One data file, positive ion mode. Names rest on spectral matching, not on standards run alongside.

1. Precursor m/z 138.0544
52.948 (int. 97) | 55.935 (int. 158) | 65.038 (int. 80) <C5H5+ (loss of C2H3NO2)> | 78.032 (int. 163) <C5H4N+ (loss of C2H4O2)> | 81.937 (int. 531) | 92.049 (int. 657) <C6H6N+ (loss of CH2O2)> | 94.064 (int. 623) <C6H8N+ (loss of CO2)> | 95.065 (int. 127) | 109.060 (int. 96) | 138.054 (int. 999) <C7H8NO2+ precursor>
Assignment: The ion is C7H8NO2+. Class: Pyridines and derivatives. Estimated probability 1.00. Retention time: 0.1 min.

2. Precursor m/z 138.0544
50.015 (int. 245) | 51.023 (int. 831) <C4H3+ (loss of C3H5NO2)> | 55.934 (int. 616) | 65.039 (int. 360) <C5H5+ (loss of C2H3NO2)> | 66.045 (int. 292) | 78.035 (int. 999) <C5H4N+ (loss of C2H4O2)> | 79.042 (int. 692) | 92.049 (int. 626) <C6H6N+ (loss of CH2O2)> | 93.056 (int. 336) | 94.062 (int. 397)
Assignment: The ion is C7H8NO2+. Class: Pyridines and derivatives. Estimated probability 1.00. Retention time: 0.1 min.

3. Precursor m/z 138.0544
53.037 (int. 513) <C4H5+ (loss of C3H3NO2)> | 55.933 (int. 773) | 65.039 (int. 901) <C5H5+ (loss of C2H3NO2)> | 66.034 (int. 609) <C4H4N+ (loss of C3H4O2)> | 78.034 (int. 934) <C5H4N+ (loss of C2H4O2)> | 79.040 (int. 546) | 81.938 (int. 318) | 90.033 (int. 318) | 92.047 (int. 544) | 93.058 (int. 999)
Assignment: Level 3: C7H7NO2 | [M+H]+ | Trigonelline or isomer | C[n+]1cccc(C(=O)[O-])c1. Compound class: Organoheterocyclic compounds > Pyridines and derivatives. Retention time: 0.1 min.

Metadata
Organism or sample type: Antarctic bacteria
MS platform: Agilent QTOF
Preparation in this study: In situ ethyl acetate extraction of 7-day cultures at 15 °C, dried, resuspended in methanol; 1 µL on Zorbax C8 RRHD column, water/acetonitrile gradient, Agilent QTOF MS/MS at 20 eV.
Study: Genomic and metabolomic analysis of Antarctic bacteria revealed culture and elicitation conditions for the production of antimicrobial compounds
